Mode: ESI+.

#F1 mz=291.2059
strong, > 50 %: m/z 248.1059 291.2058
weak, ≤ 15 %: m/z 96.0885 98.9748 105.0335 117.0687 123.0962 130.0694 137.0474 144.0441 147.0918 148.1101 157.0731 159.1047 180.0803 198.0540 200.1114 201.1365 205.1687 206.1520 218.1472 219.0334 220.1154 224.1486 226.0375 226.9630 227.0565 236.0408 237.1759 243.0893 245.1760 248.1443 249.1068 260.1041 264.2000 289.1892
No annotation. RT 3.4 min.

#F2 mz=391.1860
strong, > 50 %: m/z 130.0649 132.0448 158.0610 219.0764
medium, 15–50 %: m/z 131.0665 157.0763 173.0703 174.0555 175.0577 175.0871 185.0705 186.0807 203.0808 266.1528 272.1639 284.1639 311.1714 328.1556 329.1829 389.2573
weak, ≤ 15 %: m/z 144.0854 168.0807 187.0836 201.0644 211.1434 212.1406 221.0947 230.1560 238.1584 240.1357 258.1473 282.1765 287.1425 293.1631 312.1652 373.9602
Unassigned. RT 4.2 min.

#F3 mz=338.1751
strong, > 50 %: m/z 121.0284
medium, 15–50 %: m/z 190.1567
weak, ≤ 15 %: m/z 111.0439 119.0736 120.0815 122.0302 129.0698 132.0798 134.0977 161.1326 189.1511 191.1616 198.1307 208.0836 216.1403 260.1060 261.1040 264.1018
Unassigned. RT 5.3 min.

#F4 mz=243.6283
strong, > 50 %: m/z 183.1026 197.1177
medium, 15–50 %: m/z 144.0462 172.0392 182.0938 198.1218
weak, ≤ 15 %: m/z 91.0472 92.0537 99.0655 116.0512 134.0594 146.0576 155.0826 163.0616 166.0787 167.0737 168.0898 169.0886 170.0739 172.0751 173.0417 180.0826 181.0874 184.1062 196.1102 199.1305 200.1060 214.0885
Unassigned. RT 4.6 min.

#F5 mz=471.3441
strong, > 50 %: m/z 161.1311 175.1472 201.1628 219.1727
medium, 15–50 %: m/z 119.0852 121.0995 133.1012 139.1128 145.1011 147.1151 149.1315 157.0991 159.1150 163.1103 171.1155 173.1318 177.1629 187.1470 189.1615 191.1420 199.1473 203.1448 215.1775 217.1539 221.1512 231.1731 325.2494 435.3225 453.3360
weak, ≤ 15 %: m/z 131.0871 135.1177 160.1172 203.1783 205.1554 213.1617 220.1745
Likely formula C30H46O4 ([M+H]+, ion C30H47O4+). RT 7.2 min.
Fragment ions: 119.0852: C9H11+; 121.0995: C9H13+; 133.1012: C10H13+; 135.1177: C10H15+; 139.1128: C9H15O+; 145.1011: C11H13+; 147.1151: C11H15+; 149.1315: C11H17+; 157.0991: C12H13+; 159.1150: C12H15+; 161.1311: C12H17+; 163.1103: C11H15O+; 171.1155: C13H15+; 173.1318: C13H17+; 175.1472: C13H19+; 177.1629: C13H21+; 187.1470: C14H19+; 189.1615: C14H21+; 191.1420: C13H19O+; 199.1473: C15H19+; 201.1628: C15H21+; 203.1783: C15H23+; 213.1617: C16H21+; 215.1775: C16H23+; 219.1727: C15H23O+; 221.1512: C14H21O2+; 231.1731: C16H23O+; 325.2494: C23H33O+; 435.3225: C30H43O2+ (2 H2O lost); 453.3360: C30H45O3+ (H2O lost)
Possible structures for C30H46O4 [M+H]+ (probability): 0.29 C=C(C)C1CCC2(C(=O)O)CCC3(C)C(CCC4C5(C)CCC(=O)C(C)(C)C5C(O)CC43C)C12; 0.05 Gypsogenin, CC1(C)CCC2(C(=O)O)CCC3(C)C(=CCC4C5(C)CCC(O)C(C)(C=O)C5CCC43C)C2C1; 0.05 C=C(C)C1CCC2(C(=O)O)CCC3(C)C(CCC4C5(C)CCC(=O)C(C)(CO)C5CCC43C)C12; 0.04 triptotritepenonic acid A, CC1(C(=O)O)CC(O)C2(C)CCC3(C)C(=CCC4C5(C)CCC(=O)C(C)(C)C5CCC43C)C2C1; 0.57 something else

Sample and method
Organism or sample type: Mus musculus
MS platform: impact
Extract: methanol-water (1:1)
Health: healthy
Method: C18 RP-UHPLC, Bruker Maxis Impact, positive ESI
Material: caecum tissue
Dataset: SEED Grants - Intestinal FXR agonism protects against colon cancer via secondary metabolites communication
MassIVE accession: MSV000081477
